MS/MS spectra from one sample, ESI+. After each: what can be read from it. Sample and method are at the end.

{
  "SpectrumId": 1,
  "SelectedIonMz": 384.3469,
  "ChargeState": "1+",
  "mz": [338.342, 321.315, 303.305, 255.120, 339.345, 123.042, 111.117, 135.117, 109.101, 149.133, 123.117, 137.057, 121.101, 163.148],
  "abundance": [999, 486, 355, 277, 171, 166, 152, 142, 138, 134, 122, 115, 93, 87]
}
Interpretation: Assigned ions: 338.342 C22H44NO+, 321.315 C22H41O+. C23H46NO3+; most likely C23H45NO3 as [M+H]+. No structure assigned. (p = 0.98). RT 8.5 min.

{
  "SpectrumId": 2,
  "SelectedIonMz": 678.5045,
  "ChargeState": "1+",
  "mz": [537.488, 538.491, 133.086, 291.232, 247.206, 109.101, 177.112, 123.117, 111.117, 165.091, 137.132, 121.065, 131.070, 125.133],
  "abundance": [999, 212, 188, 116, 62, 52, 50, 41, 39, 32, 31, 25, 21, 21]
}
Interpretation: Main product ions: 537.488 C34H65O4+, 291.232 C19H31O2+. Fragments are those of a phosphatidylethanolamine. Mass fits PE 31:0, C36H72NO8P, as [M+H]+. RT 7.6 min.

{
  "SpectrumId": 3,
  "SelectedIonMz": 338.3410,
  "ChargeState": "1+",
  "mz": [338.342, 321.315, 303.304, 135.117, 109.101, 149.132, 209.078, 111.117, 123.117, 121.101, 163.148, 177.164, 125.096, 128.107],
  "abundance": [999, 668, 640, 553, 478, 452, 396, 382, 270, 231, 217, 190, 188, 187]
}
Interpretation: Main product ions: 321.315 C22H41O+, 303.304 C22H39+. Tentative: FA 22:1 amide (C22H43NO, [M+H]+). The chain is known only by its carbons and double bonds. Co-elutes with scan 1, which gives this ion as a fragment: possibly formed in the source. RT 8.4 min.

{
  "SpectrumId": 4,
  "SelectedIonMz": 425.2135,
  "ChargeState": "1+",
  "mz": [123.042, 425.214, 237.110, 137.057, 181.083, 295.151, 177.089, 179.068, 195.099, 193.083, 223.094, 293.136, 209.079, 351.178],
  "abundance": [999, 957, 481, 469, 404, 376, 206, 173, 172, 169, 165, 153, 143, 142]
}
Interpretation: Peaks explained: 237.110 C11H18NaO4+, 123.042 C5H8NaO2+. C20H34NaO8+; most likely C20H34O8 as [M+Na]+. No structure assigned. (p = 0.91). RT 10.7 min.

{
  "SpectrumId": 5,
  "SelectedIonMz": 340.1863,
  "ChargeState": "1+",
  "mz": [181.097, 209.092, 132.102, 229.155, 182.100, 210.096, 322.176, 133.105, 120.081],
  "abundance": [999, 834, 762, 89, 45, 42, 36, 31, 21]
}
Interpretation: Main product ions: 209.092 C10H13N2O3+, 181.097 C9H13N2O2+. C16H26N3O5+; most likely C16H25N3O5 as [M+H]+. No structure assigned. (p = 0.93). RT 2.3 min.
Chance of each structure for C16H25N3O5 [M+H]+: CCC(C)C(NC(=O)C1CCCN1C(=O)C1CCC(=O)N1)C(=O)O (in silico): 0.07; CC(C)CC(NC(=O)C1CCCN1C(=O)C1CCC(=O)N1)C(=O)O (in silico): 0.04; something else: 0.89

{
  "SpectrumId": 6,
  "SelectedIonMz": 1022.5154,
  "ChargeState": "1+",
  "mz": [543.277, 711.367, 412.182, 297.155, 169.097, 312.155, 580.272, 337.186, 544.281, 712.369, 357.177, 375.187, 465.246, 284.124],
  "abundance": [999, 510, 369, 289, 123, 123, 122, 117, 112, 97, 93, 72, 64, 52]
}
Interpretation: Not annotated. RT 2.8 min.

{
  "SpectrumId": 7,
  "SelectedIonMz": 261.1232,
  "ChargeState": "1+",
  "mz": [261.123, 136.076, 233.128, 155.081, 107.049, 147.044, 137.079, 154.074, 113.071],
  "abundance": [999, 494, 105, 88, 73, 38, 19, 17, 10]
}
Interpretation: Peaks explained: 233.128 C13H17N2O2+, 155.081 C7H11N2O2+, 136.076 C8H10NO+. C14H16N2O3, [M+H]+: cyclo(tyrosyl-prolyl) or an isomer (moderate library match). O=C1NC(Cc2ccc(O)cc2)C(=O)N2CCCC12. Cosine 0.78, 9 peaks. RT 1.5 min.

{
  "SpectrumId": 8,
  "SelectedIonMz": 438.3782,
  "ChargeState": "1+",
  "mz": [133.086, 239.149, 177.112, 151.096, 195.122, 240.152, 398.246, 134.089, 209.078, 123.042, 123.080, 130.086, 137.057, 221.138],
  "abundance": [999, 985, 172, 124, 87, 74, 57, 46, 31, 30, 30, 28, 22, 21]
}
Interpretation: Fragments: 239.149 C10H23O6+, 195.122 C8H19O5+, 151.096 C6H15O4+. C23H52NO6+; most likely C23H48O6 as [M+NH4]+. No structure assigned. (p = 0.92). RT 8.1 min.
Chance of each structure for C23H48O6 [M+NH4]+: 2-[2-[2-[2-(2-tridecoxyethoxy)ethoxy]ethoxy]ethoxy]ethanol, CCCCCCCCCCCCCOCCOCCOCCOCCOCCO: 0.13; CCCCCCCCCCCC(C)OCCOCCOCCOCCOCCO (in silico): 0.12; something else: 0.75

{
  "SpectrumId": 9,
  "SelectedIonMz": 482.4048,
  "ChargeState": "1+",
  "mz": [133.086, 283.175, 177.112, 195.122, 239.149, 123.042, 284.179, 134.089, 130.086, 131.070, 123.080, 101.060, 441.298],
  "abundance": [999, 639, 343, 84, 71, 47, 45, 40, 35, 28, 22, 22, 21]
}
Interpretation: Assigned ions: 283.175 C12H27O7+, 239.149 C10H23O6+, 195.122 C8H19O5+. C25H56NO7+; most likely C25H52O7 as [M+NH4]+. No structure assigned. (p = 0.90). RT 8.0 min.
Chance of each structure for C25H52O7 [M+NH4]+: CCCCCCCCCCCCCOCCOCCOCCOCCOCCOCCO: 0.24; CCCCCCCCCCCC(C)OCCOCCOCCOCCOCCOCCO (in silico): 0.08; something else: 0.68

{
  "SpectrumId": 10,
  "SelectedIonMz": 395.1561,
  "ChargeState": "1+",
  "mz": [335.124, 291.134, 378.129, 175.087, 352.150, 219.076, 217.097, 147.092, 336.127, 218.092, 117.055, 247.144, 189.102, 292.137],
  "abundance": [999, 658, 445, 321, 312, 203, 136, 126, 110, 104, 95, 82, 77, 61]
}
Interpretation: Fragment formulas: 335.124 C16H19N2O6+, 291.134 C15H19N2O4+. Composition C17H23N4O7+; not identified further. (p = 0.93). RT 2.2 min.

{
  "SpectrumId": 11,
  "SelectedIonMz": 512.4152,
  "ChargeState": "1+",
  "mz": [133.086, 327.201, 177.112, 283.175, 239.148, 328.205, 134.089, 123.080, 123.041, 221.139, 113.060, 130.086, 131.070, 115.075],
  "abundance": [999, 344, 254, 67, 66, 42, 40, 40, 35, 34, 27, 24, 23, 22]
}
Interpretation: Fragments: 327.201 C14H31O8+, 133.086 C6H13O3+. C26H58NO8+; most likely C26H54O8 as [M+NH4]+. No structure assigned. (p = 0.96). RT 7.8 min.
Chance of each structure for C26H54O8 [M+NH4]+: Dodecylheptaglycol, CCCCCCCCCCCCOCCOCCOCCOCCOCCOCCOCCO: 0.38; CCCCCCCCCCC(C)OCCOCCOCCOCCOCCOCCOCCO (in silico): 0.04; CCCCCCCC(CCCC)OCCOCCOCCOCCOCCOCCOCCO: 0.04; something else: 0.54

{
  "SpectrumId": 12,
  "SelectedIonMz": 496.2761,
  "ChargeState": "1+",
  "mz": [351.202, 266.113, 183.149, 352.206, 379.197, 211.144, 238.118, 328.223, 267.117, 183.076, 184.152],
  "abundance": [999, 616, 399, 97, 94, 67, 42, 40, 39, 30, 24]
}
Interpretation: Fragment formulas: 351.202 C17H27N4O4+, 266.113 C12H16N3O4+, 183.149 C10H19N2O+. C23H38N5O7+; most likely C23H37N5O7 as [M+H]+. No structure assigned. (p = 0.99). RT 2.8 min.
Chance of each structure for C23H37N5O7 [M+H]+: CCC(C)C(NC(=O)C1CCCN1C(=O)CNC(=O)C1CCC(=O)N1)C(=O)NC(C(=O)O)C(C)C (in silico): 0.15; CC(C)CC(NC(=O)C1CCCN1C(=O)CNC(=O)C1CCC(=O)N1)C(=O)NC(C(=O)O)C(C)C (in silico): 0.04; something else: 0.81

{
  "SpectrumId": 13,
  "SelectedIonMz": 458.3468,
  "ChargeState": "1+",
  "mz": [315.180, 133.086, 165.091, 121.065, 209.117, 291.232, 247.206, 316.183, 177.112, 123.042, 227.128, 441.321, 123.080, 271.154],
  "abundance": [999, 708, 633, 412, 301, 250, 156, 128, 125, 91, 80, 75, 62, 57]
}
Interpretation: Main product ions: 315.180 C16H27O6+, 165.091 C10H13O2+, 121.065 C8H9O+. C25H48NO6+; most likely C25H44O6 as [M+NH4]+. No structure assigned. (p = 0.97). RT 7.7 min.
Chance of each structure for C25H44O6 [M+NH4]+: CCCCCCC(C)(C)c1ccc(OCCOCCOCCOCCOCCO)cc1: 0.43; CCCCCCCCCc1ccc(OCCOCCOCCOCCOCCO)cc1: 0.11; CCCCCC(C)(CC)c1ccc(OCCOCCOCCOCCOCCO)cc1: 0.04; CCC(C)CCC(CC)c1ccc(OCCOCCOCCOCCOCCO)cc1: 0.04; something else: 0.38

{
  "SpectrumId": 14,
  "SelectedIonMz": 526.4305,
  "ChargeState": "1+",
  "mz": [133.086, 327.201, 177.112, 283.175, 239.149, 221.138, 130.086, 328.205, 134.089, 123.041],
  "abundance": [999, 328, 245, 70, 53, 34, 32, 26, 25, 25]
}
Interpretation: Peaks explained: 327.201 C14H31O8+, 283.175 C12H27O7+, 239.149 C10H23O6+. C27H60NO8+; most likely C27H56O8 as [M+NH4]+. No structure assigned. (p = 0.98). RT 8.0 min.
Chance of each structure for C27H56O8 [M+NH4]+: CCCCCCCCCCCCCOCCOCCOCCOCCOCCOCCOCCO: 0.17; CCCCCCCCCCCC(C)OCCOCCOCCOCCOCCOCCOCCO (in silico): 0.09; something else: 0.74

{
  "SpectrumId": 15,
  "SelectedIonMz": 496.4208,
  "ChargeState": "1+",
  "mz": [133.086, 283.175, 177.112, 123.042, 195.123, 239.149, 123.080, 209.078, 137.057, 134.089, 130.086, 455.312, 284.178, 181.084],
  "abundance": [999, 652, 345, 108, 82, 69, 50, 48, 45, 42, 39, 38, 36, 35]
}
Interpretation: Fragment formulas: 283.175 C12H27O7+, 239.149 C10H23O6+, 195.123 C8H19O5+, 123.080 C8H11O+. C26H58NO7+; most likely C26H54O7 as [M+NH4]+. No structure assigned. (p = 0.92). RT 8.3 min.
Chance of each structure for C26H54O7 [M+NH4]+: 3,6,9,12,15,18-Hexaoxadotriacontan-1-ol, CCCCCCCCCCCCCCOCCOCCOCCOCCOCCOCCO: 0.43; CCCCCCCCCCCCC(C)OCCOCCOCCOCCOCCOCCO (in silico): 0.07; something else: 0.50

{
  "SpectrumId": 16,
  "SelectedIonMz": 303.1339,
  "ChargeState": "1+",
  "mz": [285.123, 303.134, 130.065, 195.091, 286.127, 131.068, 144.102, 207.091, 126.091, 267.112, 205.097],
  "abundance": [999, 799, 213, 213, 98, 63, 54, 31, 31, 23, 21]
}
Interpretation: Peaks explained: 285.123 C16H17N2O3+, 130.065 C9H8N+. Composition C16H19N2O4+; not identified further. (p = 0.99). RT 1.9 min.
Chance of each structure for C16H18N2O4 [M+H]+: Aspergillspin B, OCC(O)C(O)CC(O)c1nccc2c1[nH]c1ccccc12: 0.39; something else: 0.61

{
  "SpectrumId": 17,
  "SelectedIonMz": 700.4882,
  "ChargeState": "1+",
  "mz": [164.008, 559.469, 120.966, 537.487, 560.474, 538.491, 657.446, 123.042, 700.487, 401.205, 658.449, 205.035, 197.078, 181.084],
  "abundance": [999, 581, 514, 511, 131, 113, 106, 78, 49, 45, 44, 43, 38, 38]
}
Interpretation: Peaks explained: 657.446 C34H67NaO8P+, 559.469 C34H64NaO4+, 164.008 C2H8NNaO4P+. C36H72NNaO8P+; most likely C36H72NO8P as [M+Na]+. No structure assigned. Likely class: Glycerophospholipids. (p = 0.97). RT 8.1 min.

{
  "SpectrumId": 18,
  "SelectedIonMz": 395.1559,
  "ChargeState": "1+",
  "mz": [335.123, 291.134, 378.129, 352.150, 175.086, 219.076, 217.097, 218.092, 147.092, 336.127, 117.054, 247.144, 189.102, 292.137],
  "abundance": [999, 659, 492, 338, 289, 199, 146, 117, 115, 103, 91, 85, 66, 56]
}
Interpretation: Assigned ions: 378.129 C17H20N3O7+, 335.123 C16H19N2O6+, 291.134 C15H19N2O4+. Composition C17H23N4O7+; not identified further. (p = 0.93). RT 2.7 min.

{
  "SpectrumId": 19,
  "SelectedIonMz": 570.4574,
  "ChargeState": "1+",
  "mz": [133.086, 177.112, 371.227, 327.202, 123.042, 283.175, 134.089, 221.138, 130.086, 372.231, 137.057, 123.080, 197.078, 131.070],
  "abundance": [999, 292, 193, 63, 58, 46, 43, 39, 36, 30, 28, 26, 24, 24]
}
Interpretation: Fragments: 371.227 C16H35O9+, 177.112 C8H17O4+, 133.086 C6H13O3+. C29H64NO9+; most likely C29H60O9 as [M+NH4]+. No structure assigned. (p = 0.92). RT 8.0 min.
Chance of each structure for C29H60O9 [M+NH4]+: CCCCCCCCCCCC(C)OCCOCCOCCOCCOCCOCCOCCOCCO: 0.27; CCCCCCCCCCCCCOCCOCCOCCOCCOCCOCCOCCOCCO: 0.18; something else: 0.55

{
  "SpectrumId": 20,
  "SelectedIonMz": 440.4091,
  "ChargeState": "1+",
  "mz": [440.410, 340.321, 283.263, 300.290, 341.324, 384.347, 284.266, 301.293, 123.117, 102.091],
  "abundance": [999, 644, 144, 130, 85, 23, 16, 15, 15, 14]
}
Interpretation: Fragment formulas: 340.321 C21H42NO2+, 300.290 C18H38NO2+, 283.263 C18H35O2+. C27H54NO3+; most likely C27H53NO3 as [M+H]+. No structure assigned. (p = 0.96). RT 7.5 min.
Chance of each structure for C27H53NO3 [M+H]+: CCCCCCCCCCCCCCCC(=O)OCCN1C(C)(C)CC(O)CC1(C)C (in silico): 0.21; something else: 0.79

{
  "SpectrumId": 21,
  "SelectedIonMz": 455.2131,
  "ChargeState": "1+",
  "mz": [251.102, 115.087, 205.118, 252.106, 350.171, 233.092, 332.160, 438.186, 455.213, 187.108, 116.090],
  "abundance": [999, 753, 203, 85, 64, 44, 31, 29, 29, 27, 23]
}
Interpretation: Peaks explained: 251.102 C12H15N2O4+, 115.087 C5H11N2O+. C20H31N4O8+; most likely C20H30N4O8 as [M+H]+. No structure assigned. (p = 0.98). RT 1.3 min.
Chance of each structure for C20H30N4O8 [M+H]+: CC(=O)N(O)CCCCC(NC(=O)C(CCCN)NC(=O)c1cccc(O)c1O)C(=O)O (in silico): 0.19; something else: 0.81

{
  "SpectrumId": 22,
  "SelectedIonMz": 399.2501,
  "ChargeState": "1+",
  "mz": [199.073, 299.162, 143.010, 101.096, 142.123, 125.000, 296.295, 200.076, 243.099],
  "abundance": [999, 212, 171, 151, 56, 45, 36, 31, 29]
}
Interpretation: Fragments: 299.162 C12H28O6P+, 243.099 C8H20O6P+, 199.073 C6H16O5P+, 143.010 C2H8O5P+, 125.000 C2H6O4P+. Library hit: Tri(butoxyethyl)phosphate; C18H39O7P; [M+H]+; CCCCOCCOP(=O)(OCCOCCCC)OCCOCCCC. No standard was run, so an isomer is possible. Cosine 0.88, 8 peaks. RT 7.5 min.

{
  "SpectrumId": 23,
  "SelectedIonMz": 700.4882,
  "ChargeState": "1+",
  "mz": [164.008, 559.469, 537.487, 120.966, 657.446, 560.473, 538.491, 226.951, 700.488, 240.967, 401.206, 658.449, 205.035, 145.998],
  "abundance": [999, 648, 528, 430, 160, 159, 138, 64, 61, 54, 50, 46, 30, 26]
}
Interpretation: Main product ions: 657.446 C34H67NaO8P+, 559.469 C34H64NaO4+, 401.206 C18H35NaO6P+, 164.008 C2H8NNaO4P+. C36H72NNaO8P+; most likely C36H72NO8P as [M+Na]+. No structure assigned. (p = 0.98). RT 10.8 min.

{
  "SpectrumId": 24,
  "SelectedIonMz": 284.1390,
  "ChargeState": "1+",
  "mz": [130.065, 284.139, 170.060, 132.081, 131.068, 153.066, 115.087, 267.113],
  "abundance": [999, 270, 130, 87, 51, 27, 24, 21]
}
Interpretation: Fragments: 170.060 C11H8NO+, 153.066 C7H9N2O2+, 132.081 C9H10N+, 130.065 C9H8N+. C16H17N3O2, seen as [M+H]+. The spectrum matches cyclo(L-Trp-L-Pro), O=C1NC(Cc2c[nH]c3ccccc23)C(=O)N2CCCC12 (MSI level 2). RT 3.0 min.

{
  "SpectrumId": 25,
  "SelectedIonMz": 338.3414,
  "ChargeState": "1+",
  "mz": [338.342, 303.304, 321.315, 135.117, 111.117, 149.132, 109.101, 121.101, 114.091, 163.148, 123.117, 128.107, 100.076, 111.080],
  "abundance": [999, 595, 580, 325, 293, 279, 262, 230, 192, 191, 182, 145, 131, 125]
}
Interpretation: Neutral losses: H3N (ammonia) to 321.315. Lipid FA 22:1 amide (C22H43NO, [M+H]+), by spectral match. The chain is known only by its carbons and double bonds. RT 8.8 min.

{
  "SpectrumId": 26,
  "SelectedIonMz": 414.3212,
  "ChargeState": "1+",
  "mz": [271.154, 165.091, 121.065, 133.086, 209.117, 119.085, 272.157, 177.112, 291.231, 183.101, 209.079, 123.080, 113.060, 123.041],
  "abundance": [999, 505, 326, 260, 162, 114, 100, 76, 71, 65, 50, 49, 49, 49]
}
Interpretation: C23H44NO5+; most likely C23H40O5 as [M+NH4]+. No structure assigned. (p = 0.94). RT 7.7 min.
Chance of each structure for C23H40O5 [M+NH4]+: CCCCCCC(C)(C)c1ccc(OCCOCCOCCOCCO)cc1: 0.08; nonoxynol 4, CCCCCCCCCc1ccc(OCCOCCOCCOCCO)cc1: 0.06; something else: 0.86

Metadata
Organism or sample type: Streptomyces sp.
Acquired on: Q Exactive
Study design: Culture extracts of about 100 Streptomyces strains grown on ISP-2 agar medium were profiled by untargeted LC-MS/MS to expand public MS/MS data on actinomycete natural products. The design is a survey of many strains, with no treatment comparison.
Time: 14 days
Material: culture extract
Medium: ISP-2 agar
Method: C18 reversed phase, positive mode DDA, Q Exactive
Extract: methanol
Title: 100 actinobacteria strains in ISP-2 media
Tags: Streptomyces, Natural Products, Actinobacteria
Repository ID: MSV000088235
